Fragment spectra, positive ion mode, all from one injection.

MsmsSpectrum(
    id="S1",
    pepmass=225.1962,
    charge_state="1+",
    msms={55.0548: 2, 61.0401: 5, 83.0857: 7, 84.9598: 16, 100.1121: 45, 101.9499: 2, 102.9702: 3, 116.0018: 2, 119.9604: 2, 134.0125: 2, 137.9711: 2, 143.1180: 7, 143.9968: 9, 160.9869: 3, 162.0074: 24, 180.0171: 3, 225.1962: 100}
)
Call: Best structure, with high confidence: Dicyclohexylurea, O=C(NC1CCCCC1)NC1CCCCC1 (C13H24N2O, [M+H]+). Likely class: Organic carbonic acids and derivatives. (p = 0.92). Observed at 4.2 min.
Possible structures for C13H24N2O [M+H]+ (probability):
- 0.92 Dicyclohexylurea, O=C(NC1CCCCC1)NC1CCCCC1
- 0.08 other
Peaks:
- 225.1962 precursor
- 143.1180 C7H15N2O+ (*NC(=O)NC1CCCCC1)
- 100.1121 C6H14N+ (*NC1CCCCC1)
- 83.0857 C6H11+ (*C1CCCCC1)
- 55.0548 C4H7+

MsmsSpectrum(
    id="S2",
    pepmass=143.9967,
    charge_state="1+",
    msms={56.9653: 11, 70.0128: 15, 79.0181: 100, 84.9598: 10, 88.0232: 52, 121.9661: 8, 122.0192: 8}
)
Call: No confident match or formula. Observed at 4.2 min.

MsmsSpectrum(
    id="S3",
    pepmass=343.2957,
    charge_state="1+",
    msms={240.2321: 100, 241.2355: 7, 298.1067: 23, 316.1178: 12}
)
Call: Ion formula C19H39N2O3+; adduct and structure open. (p = 1.00). Observed at 4.3 min.
Peaks:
- 240.2321 C15H30NO+

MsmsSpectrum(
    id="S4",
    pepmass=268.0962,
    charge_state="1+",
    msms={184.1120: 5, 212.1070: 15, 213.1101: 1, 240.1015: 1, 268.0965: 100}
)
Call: Ion formula C16H14NO3+; adduct and structure open. (p = 0.99). Observed at 4.3 min.
Possible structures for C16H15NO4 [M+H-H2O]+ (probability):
- 0.30 Coumarin 343, O=C(O)c1cc2cc3c4c(c2oc1=O)CCCN4CCC3
- 0.70 other
Peaks:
- 268.0965 precursor
- 240.1015 C15H14NO2+
- 212.1070 C14H14NO+
- 184.1120 C13H14N+

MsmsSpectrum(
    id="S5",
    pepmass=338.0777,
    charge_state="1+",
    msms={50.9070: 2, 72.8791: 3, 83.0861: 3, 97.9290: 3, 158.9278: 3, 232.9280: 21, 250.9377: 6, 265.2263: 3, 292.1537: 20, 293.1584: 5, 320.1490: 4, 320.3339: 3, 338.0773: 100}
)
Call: Unknown. Observed at 4.3 min.

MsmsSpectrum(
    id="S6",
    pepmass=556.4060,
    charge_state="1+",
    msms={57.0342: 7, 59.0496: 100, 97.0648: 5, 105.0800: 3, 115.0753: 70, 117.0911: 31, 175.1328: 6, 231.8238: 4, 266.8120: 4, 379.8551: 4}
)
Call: C27H58NO10+; most likely C27H54O10 as [M+NH4]+. No structure assigned. Likely class: Organooxygen compounds. (p = 0.95). Observed at 4.3 min.
Possible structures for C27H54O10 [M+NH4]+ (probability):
- 0.11 CC(O)COC(C)COC(C)COC(C)COC(C)COC(C)COC(C)COC(C)COCC1CO1 (in silico)
- 0.03 CC(CO)OCC(C)OCC(C)OCC(C)OCC(C)OCC(C)OCC(C)OCC(C)OCC1CO1 (in silico)
- 0.86 other
Peaks:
- 175.1328 C9H19O3+
- 117.0911 C6H13O2+
- 115.0753 C6H11O2+
- 97.0648 C6H9O+
- 59.0496 C3H7O+
- 57.0342 C3H5O+

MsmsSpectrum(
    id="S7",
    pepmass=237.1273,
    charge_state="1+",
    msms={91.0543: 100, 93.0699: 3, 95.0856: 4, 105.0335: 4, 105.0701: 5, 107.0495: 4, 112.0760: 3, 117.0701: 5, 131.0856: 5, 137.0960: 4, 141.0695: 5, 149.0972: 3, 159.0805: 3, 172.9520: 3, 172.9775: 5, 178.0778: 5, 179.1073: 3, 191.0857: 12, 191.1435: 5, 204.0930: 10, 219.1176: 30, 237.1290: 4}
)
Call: Ion formula C17H17O+; adduct and structure open. (p = 1.00). Observed at 4.4 min.
Peaks:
- 237.1290 precursor
- 219.1176 C17H15+
- 204.0930 C16H12+•
- 191.0857 C15H11+
- 141.0695 C11H9+
- 131.0856 C10H11+
- 117.0701 C9H9+
- 105.0701 C8H9+
- 91.0543 C7H7+

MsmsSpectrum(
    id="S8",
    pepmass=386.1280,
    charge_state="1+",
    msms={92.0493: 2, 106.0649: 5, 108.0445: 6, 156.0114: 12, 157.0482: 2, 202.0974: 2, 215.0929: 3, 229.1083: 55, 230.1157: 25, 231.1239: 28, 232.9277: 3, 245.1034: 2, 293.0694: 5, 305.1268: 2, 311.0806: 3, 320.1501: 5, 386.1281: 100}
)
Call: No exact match. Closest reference: Sulfapyrazole, Cc1cc(NS(=O)(=O)c2ccc(N)cc2)n(-c2ccccc2)n1 ([M+H]+ 329.1067), shifted by +57.0215 (+C2H3NO). 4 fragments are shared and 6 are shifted. Formula C18H19N5O3S, [M+H]+. The formula is firmer than the structure. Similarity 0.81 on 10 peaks. Observed at 4.5 min.
Peaks:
- 386.1281 precursor
- 293.0694 C12H13N4O3S+
- 231.1239 C12H15N4O+
- 230.1157 C12H14N4O+•
- 229.1083 C12H13N4O+
- 215.0929 C11H11N4O+
- 202.0974 C11H12N3O+
- 156.0114 C6H6NO2S+
- 108.0445 C6H6NO+
- 106.0649 C7H8N+
- 92.0493 C6H6N+

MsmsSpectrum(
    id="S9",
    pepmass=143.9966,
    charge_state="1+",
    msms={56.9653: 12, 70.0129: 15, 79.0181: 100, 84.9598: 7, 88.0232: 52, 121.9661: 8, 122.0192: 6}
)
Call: Not annotated. Observed at 4.6 min.

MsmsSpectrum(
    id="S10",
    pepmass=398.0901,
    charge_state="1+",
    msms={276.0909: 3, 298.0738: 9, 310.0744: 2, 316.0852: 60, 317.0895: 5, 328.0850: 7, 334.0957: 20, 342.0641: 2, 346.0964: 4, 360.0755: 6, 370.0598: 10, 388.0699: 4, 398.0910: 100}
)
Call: Level 4: C17H20NO8S+. Observed at 4.7 min.
Peaks:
- 398.0910 precursor
- 370.0598 C15H16NO8S+
- 360.0755 C14H18NO8S+
- 328.0850 C14H18NO6S+
- 316.0852 C13H18NO6S+
- 298.0738 C13H16NO5S+

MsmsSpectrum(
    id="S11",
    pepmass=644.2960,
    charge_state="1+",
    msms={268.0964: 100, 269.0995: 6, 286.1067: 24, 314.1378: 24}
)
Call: Ion formula C36H42N3O8+; adduct and structure open. This ion alone may not settle the call. (p = 0.91). Observed at 4.7 min.
Peaks:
- 314.1378 C18H20NO4+
- 286.1067 C16H16NO4+
- 268.0964 C16H14NO3+

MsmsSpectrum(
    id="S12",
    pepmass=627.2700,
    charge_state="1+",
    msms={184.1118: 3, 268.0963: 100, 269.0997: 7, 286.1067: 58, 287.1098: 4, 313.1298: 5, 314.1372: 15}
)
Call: Ion formula C36H39N2O8+; adduct and structure open. Likely class: Coumarins and derivatives. (p = 0.99). Observed at 4.7 min.
Possible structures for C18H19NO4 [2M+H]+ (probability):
- 0.30 Coumarin 314, CCOC(=O)c1cc2cc3c4c(c2oc1=O)CCCN4CCC3
- 0.70 other
Peaks:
- 314.1372 C18H20NO4+
- 313.1298 C15H21O7+
- 286.1067 C16H16NO4+
- 268.0963 C16H14NO3+

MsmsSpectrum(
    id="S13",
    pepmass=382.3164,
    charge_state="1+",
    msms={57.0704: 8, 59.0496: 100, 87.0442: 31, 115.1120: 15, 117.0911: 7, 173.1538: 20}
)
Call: C19H44NO6+; most likely C19H40O6 as [M+NH4]+. No structure assigned. Likely class: Organooxygen compounds. (p = 0.96). Observed at 4.8 min.
Possible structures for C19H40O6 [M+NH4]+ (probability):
- 0.21 5,8,11,14-tetramethyl-4,7,10,13,16-pentaoxaicosan-2-ol, CCCCOCC(C)OCC(C)OCC(C)OCC(C)OCC(C)O
- 0.10 CCCCOC(C)COC(C)COC(C)COC(C)COC(C)CO
- 0.06 CC(C)COC(C)COC(C)COC(C)COC(C)COC(C)CO
- 0.63 other
Peaks:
- 173.1538 C10H21O2+
- 117.0911 C6H13O2+
- 115.1120 C7H15O+
- 87.0442 C4H7O2+
- 59.0496 C3H7O+
- 57.0704 C4H9+

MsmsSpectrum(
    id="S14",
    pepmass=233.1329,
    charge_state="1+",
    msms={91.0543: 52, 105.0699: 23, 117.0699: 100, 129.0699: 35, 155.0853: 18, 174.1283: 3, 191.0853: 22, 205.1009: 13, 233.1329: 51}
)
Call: Ion formula C18H17+; adduct and structure open. (p = 1.00). Observed at 4.9 min.
Peaks:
- 233.1329 precursor
- 205.1009 C16H13+
- 191.0853 C15H11+
- 155.0853 C12H11+
- 129.0699 C10H9+
- 117.0699 C9H9+
- 105.0699 C8H9+
- 91.0543 C7H7+

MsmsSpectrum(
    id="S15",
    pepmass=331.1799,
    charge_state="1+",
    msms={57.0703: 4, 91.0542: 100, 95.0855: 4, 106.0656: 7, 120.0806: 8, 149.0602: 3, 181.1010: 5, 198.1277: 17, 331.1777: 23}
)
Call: C22H23N2O+; most likely C22H22N2O as [M+H]+. No structure assigned. (p = 0.96). Observed at 5.1 min.
Peaks:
- 331.1777 precursor
- 198.1277 C14H16N+
- 181.1010 C14H13+
- 120.0806 C8H10N+
- 106.0656 C7H8N+
- 95.0855 C7H11+
- 91.0542 C7H7+
- 57.0703 C4H9+

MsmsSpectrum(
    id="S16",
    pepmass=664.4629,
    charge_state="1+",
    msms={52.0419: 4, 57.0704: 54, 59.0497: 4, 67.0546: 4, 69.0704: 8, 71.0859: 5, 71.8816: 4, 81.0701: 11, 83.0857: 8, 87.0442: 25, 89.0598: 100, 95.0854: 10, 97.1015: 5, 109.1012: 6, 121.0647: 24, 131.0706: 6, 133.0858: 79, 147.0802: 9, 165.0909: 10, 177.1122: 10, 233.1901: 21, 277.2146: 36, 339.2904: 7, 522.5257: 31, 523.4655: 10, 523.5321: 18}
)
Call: C34H66NO11+; most likely C34H62O11 as [M+NH4]+. No structure assigned. (p = 0.94). Observed at 5.2 min.
Possible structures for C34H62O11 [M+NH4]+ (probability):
- 0.48 Oxtoxynol-10, CC(C)(C)CC(C)(C)c1ccc(OCCOCCOCCOCCOCCOCCOCCOCCOCCOCCO)cc1
- 0.10 CCCCCCCCc1ccc(OCCOCCOCCOCCOCCOCCOCCOCCOCCOCCO)cc1
- 0.42 other
Peaks:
- 339.2904 C21H39O3+
- 233.1901 C16H25O+
- 177.1122 C8H17O4+
- 165.0909 C10H13O2+
- 147.0802 C10H11O+
- 133.0858 C6H13O3+
- 131.0706 C6H11O3+
- 121.0647 C8H9O+
- 109.1012 C8H13+
- 97.1015 C7H13+
- 95.0854 C7H11+
- 89.0598 C4H9O2+
- 87.0442 C4H7O2+
- 83.0857 C6H11+
- 81.0701 C6H9+
- 71.0859 C5H11+
- 69.0704 C5H9+
- 67.0546 C5H7+
- 57.0704 C4H9+

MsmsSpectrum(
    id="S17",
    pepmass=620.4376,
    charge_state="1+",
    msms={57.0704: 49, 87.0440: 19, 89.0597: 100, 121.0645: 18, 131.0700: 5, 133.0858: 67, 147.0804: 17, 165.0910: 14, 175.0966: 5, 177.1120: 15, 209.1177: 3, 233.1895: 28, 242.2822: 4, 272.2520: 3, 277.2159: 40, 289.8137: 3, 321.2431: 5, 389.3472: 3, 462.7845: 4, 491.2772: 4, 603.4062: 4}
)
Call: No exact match. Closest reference: Nonoxynol-9, CCCCCCCCCc1ccc(OCCOCCOCCOCCOCCOCCOCCOCCOCCO)cc1 ([M+NH4]+ 634.4525), shifted by -14.0157 (-CH2). (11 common, 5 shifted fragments) Formula C32H58O10, [M+NH4]+. Likely change: one CH2 fewer (demethylated form or lower homolog). The link is tentative. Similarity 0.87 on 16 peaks. Observed at 5.2 min.
Peaks:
- 321.2431 C20H33O3+
- 277.2159 C18H29O2+
- 233.1895 C16H25O+
- 209.1177 C12H17O3+
- 177.1120 C8H17O4+
- 175.0966 C8H15O4+
- 165.0910 C10H13O2+
- 147.0804 C10H11O+
- 133.0858 C6H13O3+
- 131.0700 C6H11O3+
- 121.0645 C8H9O+
- 89.0597 C4H9O2+
- 87.0440 C4H7O2+
- 57.0704 C4H9+

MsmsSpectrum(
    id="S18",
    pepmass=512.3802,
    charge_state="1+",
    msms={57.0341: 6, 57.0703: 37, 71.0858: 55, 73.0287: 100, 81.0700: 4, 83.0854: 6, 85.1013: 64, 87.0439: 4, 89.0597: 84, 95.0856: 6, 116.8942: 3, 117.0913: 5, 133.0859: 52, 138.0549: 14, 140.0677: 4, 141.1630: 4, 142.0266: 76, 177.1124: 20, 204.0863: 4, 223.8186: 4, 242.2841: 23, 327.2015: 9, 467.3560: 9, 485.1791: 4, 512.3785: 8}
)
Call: Ion formula C25H54NO9+; adduct and structure open. (p = 0.91). Observed at 5.3 min.
Peaks:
- 512.3785 precursor
- 467.3560 C24H51O8+
- 327.2015 C14H31O8+
- 242.2841 C16H36N+
- 204.0863 C8H14NO5+
- 177.1124 C8H17O4+
- 142.0266 C6H6O4+•
- 141.1630 C10H21+
- 133.0859 C6H13O3+
- 117.0913 C6H13O2+
- 95.0856 C7H11+
- 89.0597 C4H9O2+
- 85.1013 C6H13+
- 83.0854 C6H11+
- 81.0700 C6H9+
- 73.0287 C3H5O2+
- 71.0858 C5H11+
- 57.0703 C4H9+
- 57.0341 C3H5O+

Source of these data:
Organism or sample type: Homo sapiens
MS platform: Q Exactive
Study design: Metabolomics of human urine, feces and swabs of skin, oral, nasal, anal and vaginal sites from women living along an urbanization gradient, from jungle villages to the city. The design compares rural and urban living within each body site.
Method: C18 positive ESI, Q Exactive
Dataset: Amerindians UrbanizationGradient
Repository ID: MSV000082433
